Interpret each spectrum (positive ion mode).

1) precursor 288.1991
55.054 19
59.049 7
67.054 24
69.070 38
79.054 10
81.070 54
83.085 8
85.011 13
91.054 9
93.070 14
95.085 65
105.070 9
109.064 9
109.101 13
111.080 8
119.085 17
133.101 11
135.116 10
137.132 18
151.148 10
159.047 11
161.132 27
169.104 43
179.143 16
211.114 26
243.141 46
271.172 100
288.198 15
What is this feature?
Ion formula probably C15H30NO2S+. tR 356 s.
Peaks:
  55.054 C4H7+
  59.049 C3H7O+
  67.054 C5H7+
  69.070 C5H9+
  79.054 C6H7+
  81.070 C6H9+
  83.085 C6H11+
  85.011 C4H5S+
  91.054 C7H7+
  93.070 C7H9+
  95.085 C7H11+
  105.070 C8H9+
  109.064 C7H9O+
  109.101 C8H13+
  111.080 C7H11O+
  119.085 C9H11+
  133.101 C10H13+
  135.116 C10H15+
  137.132 C10H17+
  151.148 C11H19+
  159.047 C7H11O2S+
  161.132 C12H17+
  169.104 C10H17S+
  179.143 C12H19O+
  211.114 C12H19OS+ loss of C3H11NO
  243.141 C13H23O2S+ loss of C2H7N
  271.172 C15H27O2S+ loss of NH3
  288.198 precursor

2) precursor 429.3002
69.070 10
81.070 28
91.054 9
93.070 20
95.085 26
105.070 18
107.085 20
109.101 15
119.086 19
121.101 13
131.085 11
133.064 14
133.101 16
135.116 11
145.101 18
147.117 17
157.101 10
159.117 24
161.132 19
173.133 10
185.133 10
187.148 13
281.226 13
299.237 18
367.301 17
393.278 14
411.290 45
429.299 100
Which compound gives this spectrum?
Composition C27H41O4+; not identified further. tR 358 s.
Peaks:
  69.070 C5H9+
  81.070 C6H9+
  91.054 C7H7+
  93.070 C7H9+
  95.085 C7H11+
  105.070 C8H9+
  107.085 C8H11+
  109.101 C8H13+
  119.086 C9H11+
  121.101 C9H13+
  131.085 C10H11+
  133.064 C9H9O+
  133.101 C10H13+
  135.116 C10H15+
  145.101 C11H13+
  147.117 C11H15+
  157.101 C12H13+
  159.117 C12H15+
  161.132 C12H17+
  173.133 C13H17+
  185.133 C14H17+
  187.148 C14H19+
  281.226 C21H29+
  299.237 C21H31O+
  393.278 C27H37O2+ loss of 2 H2O
  411.290 C27H39O3+ loss of H2O
  429.299 precursor

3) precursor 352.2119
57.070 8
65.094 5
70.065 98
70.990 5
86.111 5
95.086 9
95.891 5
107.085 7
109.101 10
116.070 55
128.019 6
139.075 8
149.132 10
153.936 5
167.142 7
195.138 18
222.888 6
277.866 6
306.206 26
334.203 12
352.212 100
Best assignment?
C19H30NO5+; most likely C19H29NO5 as [M+H]+. No structure assigned. Likely class: Carboxylic acids and derivatives. tR 359 s.
Peaks:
  57.070 C4H9+
  70.065 C4H8N+
  95.086 C7H11+
  107.085 C8H11+
  109.101 C8H13+
  116.070 C5H10NO2+
  139.075 C8H11O2+
  149.132 C11H17+
  167.142 C11H19O+
  195.138 C12H19O2+
  306.206 C18H28NO3+ loss of CH2O2
  352.212 precursor

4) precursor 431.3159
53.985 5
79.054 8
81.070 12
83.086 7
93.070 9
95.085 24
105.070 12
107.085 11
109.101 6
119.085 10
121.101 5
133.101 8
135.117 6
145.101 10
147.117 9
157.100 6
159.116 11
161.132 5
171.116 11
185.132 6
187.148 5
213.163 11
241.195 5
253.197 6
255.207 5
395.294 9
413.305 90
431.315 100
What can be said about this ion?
Composition C27H43O4+; not identified further. Likely class: Steroids and steroid derivatives. tR 372 s.
Peaks:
  79.054 C6H7+
  81.070 C6H9+
  83.086 C6H11+
  93.070 C7H9+
  95.085 C7H11+
  105.070 C8H9+
  107.085 C8H11+
  109.101 C8H13+
  119.085 C9H11+
  121.101 C9H13+
  133.101 C10H13+
  135.117 C10H15+
  145.101 C11H13+
  147.117 C11H15+
  157.100 C12H13+
  159.116 C12H15+
  161.132 C12H17+
  171.116 C13H15+
  185.132 C14H17+
  187.148 C14H19+
  213.163 C16H21+
  241.195 C18H25+
  395.294 C27H39O2+ loss of 2 H2O
  413.305 C27H41O3+ loss of H2O
  431.315 precursor

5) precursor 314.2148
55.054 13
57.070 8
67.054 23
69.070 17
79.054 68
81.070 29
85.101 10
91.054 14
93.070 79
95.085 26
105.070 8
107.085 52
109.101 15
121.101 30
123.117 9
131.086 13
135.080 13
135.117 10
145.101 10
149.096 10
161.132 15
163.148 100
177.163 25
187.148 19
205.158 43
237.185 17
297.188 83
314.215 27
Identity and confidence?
Ion formula probably C17H32NO2S+. tR 375 s.
Peaks:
  55.054 C4H7+
  57.070 C4H9+
  67.054 C5H7+
  69.070 C5H9+
  79.054 C6H7+
  81.070 C6H9+
  85.101 C6H13+
  91.054 C7H7+
  93.070 C7H9+
  95.085 C7H11+
  105.070 C8H9+
  107.085 C8H11+
  109.101 C8H13+
  121.101 C9H13+
  123.117 C9H15+
  131.086 C10H11+
  135.080 C9H11O+
  135.117 C10H15+
  145.101 C11H13+
  149.096 C10H13O+
  161.132 C12H17+
  163.148 C12H19+
  177.163 C13H21+
  187.148 C14H19+
  205.158 C14H21O+
  237.185 C15H25O2+ loss of C2H7NS
  297.188 C17H29O2S+ loss of NH3
  314.215 precursor

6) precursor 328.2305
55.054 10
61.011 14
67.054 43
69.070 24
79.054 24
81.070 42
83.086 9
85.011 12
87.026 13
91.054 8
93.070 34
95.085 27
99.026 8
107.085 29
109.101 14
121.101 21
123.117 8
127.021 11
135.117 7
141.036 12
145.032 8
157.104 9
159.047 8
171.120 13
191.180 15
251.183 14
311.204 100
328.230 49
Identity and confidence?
Composition C18H34NO2S+; not identified further. tR 379 s.
Peaks:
  55.054 C4H7+
  61.011 C2H5S+
  67.054 C5H7+
  69.070 C5H9+
  79.054 C6H7+
  81.070 C6H9+
  83.086 C6H11+
  85.011 C4H5S+
  87.026 C4H7S+
  91.054 C7H7+
  93.070 C7H9+
  95.085 C7H11+
  99.026 C5H7S+
  107.085 C8H11+
  109.101 C8H13+
  121.101 C9H13+
  123.117 C9H15+
  127.021 C6H7OS+
  135.117 C10H15+
  141.036 C7H9OS+
  145.032 C6H9O2S+
  157.104 C9H17S+
  159.047 C7H11O2S+
  171.120 C10H19S+
  191.180 C14H23+
  251.183 C16H27S+ loss of C2H7NO2
  311.204 C18H31O2S+ loss of NH3
  328.230 precursor

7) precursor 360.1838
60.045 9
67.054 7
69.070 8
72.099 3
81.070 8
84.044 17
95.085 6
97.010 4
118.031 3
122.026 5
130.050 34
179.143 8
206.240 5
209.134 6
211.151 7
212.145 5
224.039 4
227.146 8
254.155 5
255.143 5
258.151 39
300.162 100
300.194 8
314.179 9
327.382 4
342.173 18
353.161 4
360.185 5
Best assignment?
C17H30NO5S+; most likely C17H29NO5S as [M+H]+. No structure assigned. Likely class: Carboxylic acids and derivatives. tR 380 s.
Peaks:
  60.045 C2H6NO+
  67.054 C5H7+
  69.070 C5H9+
  81.070 C6H9+
  84.044 C4H6NO+
  95.085 C7H11+
  122.026 C3H8NO2S+
  130.050 C5H8NO3+
  179.143 C12H19O+
  211.151 C13H23S+
  227.146 C13H23OS+
  300.162 C15H26NO3S+ loss of C2H4O2
  342.173 C17H28NO4S+ loss of H2O
  360.185 precursor
Possible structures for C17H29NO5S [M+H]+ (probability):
  CCCCCCCCC1OC(=O)CC1SCC(NC(C)=O)C(=O)O (in silico) (0.17)
  something else (0.83)

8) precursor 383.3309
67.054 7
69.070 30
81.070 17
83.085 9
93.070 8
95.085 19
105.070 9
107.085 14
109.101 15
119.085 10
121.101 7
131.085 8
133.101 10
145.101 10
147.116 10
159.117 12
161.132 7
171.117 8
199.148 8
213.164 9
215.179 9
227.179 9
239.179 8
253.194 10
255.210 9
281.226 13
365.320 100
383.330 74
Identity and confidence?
Composition C27H43O+; not identified further. Likely class: Steroids and steroid derivatives. tR 383 s.
Peaks:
  67.054 C5H7+
  69.070 C5H9+
  81.070 C6H9+
  83.085 C6H11+
  93.070 C7H9+
  95.085 C7H11+
  105.070 C8H9+
  107.085 C8H11+
  109.101 C8H13+
  119.085 C9H11+
  121.101 C9H13+
  131.085 C10H11+
  133.101 C10H13+
  145.101 C11H13+
  147.116 C11H15+
  159.117 C12H15+
  161.132 C12H17+
  171.117 C13H15+
  199.148 C15H19+
  213.164 C16H21+
  215.179 C16H23+
  227.179 C17H23+
  239.179 C18H23+
  253.194 C19H25+
  255.210 C19H27+
  281.226 C21H29+
  365.320 C27H41+ loss of H2O
  383.330 precursor

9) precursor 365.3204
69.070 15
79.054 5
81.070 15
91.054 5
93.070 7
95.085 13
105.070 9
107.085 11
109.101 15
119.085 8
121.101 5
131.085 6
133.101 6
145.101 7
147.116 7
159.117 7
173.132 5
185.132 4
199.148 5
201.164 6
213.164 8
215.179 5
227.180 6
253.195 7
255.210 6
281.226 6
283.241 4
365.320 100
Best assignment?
Composition C27H41+; not identified further. Likely class: Steroids and steroid derivatives. tR 383 s.
Peaks:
  69.070 C5H9+
  79.054 C6H7+
  81.070 C6H9+
  91.054 C7H7+
  93.070 C7H9+
  95.085 C7H11+
  105.070 C8H9+
  107.085 C8H11+
  109.101 C8H13+
  119.085 C9H11+
  121.101 C9H13+
  131.085 C10H11+
  133.101 C10H13+
  145.101 C11H13+
  147.116 C11H15+
  159.117 C12H15+
  173.132 C13H17+
  185.132 C14H17+
  199.148 C15H19+
  201.164 C15H21+
  213.164 C16H21+
  215.179 C16H23+
  227.180 C17H23+
  253.195 C19H25+
  255.210 C19H27+
  281.226 C21H29+ loss of C6H12
  283.241 C21H31+ loss of C6H10
  365.320 precursor

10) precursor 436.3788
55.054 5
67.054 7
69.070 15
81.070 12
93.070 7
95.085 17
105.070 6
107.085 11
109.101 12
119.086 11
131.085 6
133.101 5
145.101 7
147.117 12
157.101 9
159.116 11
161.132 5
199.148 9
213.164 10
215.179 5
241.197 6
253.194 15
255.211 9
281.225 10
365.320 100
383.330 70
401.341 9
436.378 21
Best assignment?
Composition C27H50NO3+; not identified further. Likely class: Steroids and steroid derivatives. tR 384 s.
Peaks:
  55.054 C4H7+
  67.054 C5H7+
  69.070 C5H9+
  81.070 C6H9+
  93.070 C7H9+
  95.085 C7H11+
  105.070 C8H9+
  107.085 C8H11+
  109.101 C8H13+
  119.086 C9H11+
  131.085 C10H11+
  133.101 C10H13+
  145.101 C11H13+
  147.117 C11H15+
  157.101 C12H13+
  159.116 C12H15+
  161.132 C12H17+
  199.148 C15H19+
  213.164 C16H21+
  215.179 C16H23+
  365.320 C27H41+ loss of H9NO3
  383.330 C27H43O+ loss of 2 H2O + NH3
  401.341 C27H45O2+ loss of H2O + NH3
  436.378 precursor

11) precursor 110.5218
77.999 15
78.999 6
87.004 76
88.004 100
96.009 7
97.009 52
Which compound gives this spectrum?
Unknown. tR 385 s.

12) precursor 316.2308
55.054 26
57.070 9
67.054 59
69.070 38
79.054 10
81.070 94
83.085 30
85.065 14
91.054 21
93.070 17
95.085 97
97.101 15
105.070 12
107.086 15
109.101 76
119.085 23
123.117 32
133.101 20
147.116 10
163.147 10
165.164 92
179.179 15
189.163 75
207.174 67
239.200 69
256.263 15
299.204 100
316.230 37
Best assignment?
C17H34NO2S+ fits the precursor and fragments; [M+H]+ of C17H33NO2S. Structure not assigned. tR 393 s.
Peaks:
  55.054 C4H7+
  57.070 C4H9+
  67.054 C5H7+
  69.070 C5H9+
  79.054 C6H7+
  81.070 C6H9+
  83.085 C6H11+
  85.065 C5H9O+
  91.054 C7H7+
  93.070 C7H9+
  95.085 C7H11+
  97.101 C7H13+
  105.070 C8H9+
  107.086 C8H11+
  109.101 C8H13+
  119.085 C9H11+
  123.117 C9H15+
  133.101 C10H13+
  147.116 C11H15+
  163.147 C12H19+
  165.164 C12H21+
  179.179 C13H23+
  189.163 C14H21+
  207.174 C14H23O+
  239.200 C15H27O2+ loss of C2H7NS
  256.263 C16H34NO+ loss of COS
  299.204 C17H31O2S+ loss of NH3
  316.230 precursor

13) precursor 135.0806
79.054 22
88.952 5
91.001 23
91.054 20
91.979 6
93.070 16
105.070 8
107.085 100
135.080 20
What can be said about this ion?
Composition C9H11O+; not identified further. Likely class: Benzene and substituted derivatives. tR 398 s.
Peaks:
  79.054 C6H7+ loss of C3H4O
  91.054 C7H7+ loss of C2H4O
  93.070 C7H9+ loss of C2H2O
  105.070 C8H9+ loss of CH2O
  107.085 C8H11+ loss of CO
  135.080 precursor

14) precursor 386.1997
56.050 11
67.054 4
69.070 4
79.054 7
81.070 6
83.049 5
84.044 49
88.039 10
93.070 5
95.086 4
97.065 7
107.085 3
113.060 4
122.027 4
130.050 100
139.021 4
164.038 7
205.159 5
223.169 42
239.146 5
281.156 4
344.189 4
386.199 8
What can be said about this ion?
C19H32NO5S+; most likely C19H31NO5S as [M+H]+. No structure assigned. Likely class: Carboxylic acids and derivatives. tR 400 s.
Peaks:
  56.050 C3H6N+
  69.070 C5H9+
  79.054 C6H7+
  81.070 C6H9+
  83.049 C5H7O+
  84.044 C4H6NO+
  88.039 C3H6NO2+
  93.070 C7H9+
  97.065 C6H9O+
  122.027 C3H8NO2S+
  130.050 C5H8NO3+
  139.021 C7H7OS+
  164.038 C5H10NO3S+
  205.159 C14H21O+
  223.169 C14H23O2+
  239.146 C14H23OS+
  386.199 precursor

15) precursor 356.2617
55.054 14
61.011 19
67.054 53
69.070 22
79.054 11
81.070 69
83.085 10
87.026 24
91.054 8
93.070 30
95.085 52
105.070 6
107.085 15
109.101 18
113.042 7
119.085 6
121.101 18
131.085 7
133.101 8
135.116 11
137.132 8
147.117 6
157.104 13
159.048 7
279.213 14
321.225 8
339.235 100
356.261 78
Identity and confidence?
C20H38NO2S+ fits the precursor and fragments; [M+H]+ of C20H37NO2S. Structure not assigned. tR 404 s.
Peaks:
  55.054 C4H7+
  61.011 C2H5S+
  67.054 C5H7+
  69.070 C5H9+
  79.054 C6H7+
  81.070 C6H9+
  83.085 C6H11+
  87.026 C4H7S+
  91.054 C7H7+
  93.070 C7H9+
  95.085 C7H11+
  105.070 C8H9+
  107.085 C8H11+
  109.101 C8H13+
  113.042 C6H9S+
  119.085 C9H11+
  121.101 C9H13+
  131.085 C10H11+
  133.101 C10H13+
  135.116 C10H15+
  137.132 C10H17+
  147.117 C11H15+
  157.104 C9H17S+
  159.048 C7H11O2S+
  279.213 C18H31S+ loss of C2H7NO2
  321.225 C20H33OS+ loss of H2O + NH3
  339.235 C20H35O2S+ loss of NH3
  356.261 precursor

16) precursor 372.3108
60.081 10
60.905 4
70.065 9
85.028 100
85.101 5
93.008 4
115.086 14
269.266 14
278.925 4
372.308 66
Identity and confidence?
Composition C21H42NO4+; not identified further. Likely class: Fatty Acyls. tR 411 s.
Peaks:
  60.081 C3H10N+
  70.065 C4H8N+
  85.028 C4H5O2+
  85.101 C6H13+
  372.308 precursor

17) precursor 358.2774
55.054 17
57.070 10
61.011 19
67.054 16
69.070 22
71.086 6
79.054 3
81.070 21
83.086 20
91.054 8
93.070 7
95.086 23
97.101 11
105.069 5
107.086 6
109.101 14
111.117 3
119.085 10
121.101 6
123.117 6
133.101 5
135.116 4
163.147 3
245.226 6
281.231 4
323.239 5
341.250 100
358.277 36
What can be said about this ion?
C20H40NO2S+ fits the precursor and fragments; [M+H]+ of C20H39NO2S. Structure not assigned. tR 420 s.
Peaks:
  55.054 C4H7+
  57.070 C4H9+
  61.011 C2H5S+
  67.054 C5H7+
  69.070 C5H9+
  71.086 C5H11+
  81.070 C6H9+
  83.086 C6H11+
  91.054 C7H7+
  93.070 C7H9+
  95.086 C7H11+
  97.101 C7H13+
  105.069 C8H9+
  107.086 C8H11+
  109.101 C8H13+
  119.085 C9H11+
  121.101 C9H13+
  123.117 C9H15+
  133.101 C10H13+
  135.116 C10H15+
  245.226 C18H29+
  341.250 C20H37O2S+ loss of NH3
  358.277 precursor

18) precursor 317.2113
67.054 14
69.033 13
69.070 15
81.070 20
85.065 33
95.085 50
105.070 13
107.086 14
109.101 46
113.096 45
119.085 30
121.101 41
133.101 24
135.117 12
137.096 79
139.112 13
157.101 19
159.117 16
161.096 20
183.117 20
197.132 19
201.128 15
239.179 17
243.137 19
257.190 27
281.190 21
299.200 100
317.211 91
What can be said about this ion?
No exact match. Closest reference: Medrysone, CC(=O)C1CCC2C3CC(C)C4=CC(=O)CCC4(C)C3C(O)CC12C ([M+H]+ 345.2424), shifted by -28.0313 (-C2H4). Likely C20H28O3, observed as [M+H]+. The formula is firmer than the structure. tR 424 s.
Peaks:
  67.054 C5H7+
  69.033 C4H5O+
  69.070 C5H9+
  81.070 C6H9+
  85.065 C5H9O+
  95.085 C7H11+
  105.070 C8H9+
  107.086 C8H11+
  109.101 C8H13+
  119.085 C9H11+
  121.101 C9H13+
  133.101 C10H13+
  135.117 C10H15+
  137.096 C9H13O+
  157.101 C12H13+
  159.117 C12H15+
  161.096 C11H13O+
  183.117 C14H15+
  197.132 C15H17+
  239.179 C18H23+ loss of C2H6O3
  257.190 C18H25O+ loss of C2H4O2
  281.190 C20H25O+ loss of 2 H2O
  299.200 C20H27O2+ loss of H2O
  317.211 precursor

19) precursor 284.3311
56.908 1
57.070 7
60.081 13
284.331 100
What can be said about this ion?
Composition C19H42N+; not identified further. Likely class: Organonitrogen compounds. tR 442 s.
Peaks:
  57.070 C4H9+
  60.081 C3H10N+
  284.331 precursor

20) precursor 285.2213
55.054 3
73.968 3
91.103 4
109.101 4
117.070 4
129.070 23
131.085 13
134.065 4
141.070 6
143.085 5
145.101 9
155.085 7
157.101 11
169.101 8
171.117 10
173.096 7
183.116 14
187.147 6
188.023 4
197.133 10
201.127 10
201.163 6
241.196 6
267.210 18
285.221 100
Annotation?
Composition C20H29O+; not identified further. tR 451 s.
Peaks:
  55.054 C4H7+
  109.101 C8H13+
  117.070 C9H9+
  129.070 C10H9+
  131.085 C10H11+
  141.070 C11H9+
  143.085 C11H11+
  145.101 C11H13+
  155.085 C12H11+
  157.101 C12H13+
  169.101 C13H13+
  171.117 C13H15+
  173.096 C12H13O+
  183.116 C14H15+
  187.147 C14H19+ loss of C6H10O
  197.133 C15H17+ loss of C5H12O
  201.127 C14H17O+ loss of C6H12
  201.163 C15H21+ loss of C5H8O
  267.210 C20H27+ loss of H2O
  285.221 precursor

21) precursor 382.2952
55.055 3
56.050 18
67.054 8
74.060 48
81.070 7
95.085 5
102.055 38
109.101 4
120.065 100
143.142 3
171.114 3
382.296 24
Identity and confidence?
Composition C22H40NO4+; not identified further. tR 477 s.
Peaks:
  56.050 C3H6N+
  67.054 C5H7+
  74.060 C3H8NO+
  81.070 C6H9+
  95.085 C7H11+
  102.055 C4H8NO2+
  109.101 C8H13+
  120.065 C4H10NO3+
  382.296 precursor

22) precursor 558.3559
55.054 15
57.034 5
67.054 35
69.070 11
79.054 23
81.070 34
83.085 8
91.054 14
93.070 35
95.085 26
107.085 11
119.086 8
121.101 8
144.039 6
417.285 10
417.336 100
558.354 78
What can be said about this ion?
Fragments are those of a lysophosphatidylethanolamine. Mass fits LPE 24:4, C29H52NO7P, as [M+H]+. tR 486 s.
Peaks:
  55.054 C4H7+
  57.034 C3H5O+
  67.054 C5H7+
  69.070 C5H9+
  79.054 C6H7+
  81.070 C6H9+
  83.085 C6H11+
  91.054 C7H7+
  93.070 C7H9+
  95.085 C7H11+
  107.085 C8H11+
  119.086 C9H11+
  121.101 C9H13+
  417.336 C27H45O3+
  558.354 precursor

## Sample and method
Species: Mus musculus
MS platform: Q Exactive
Dataset: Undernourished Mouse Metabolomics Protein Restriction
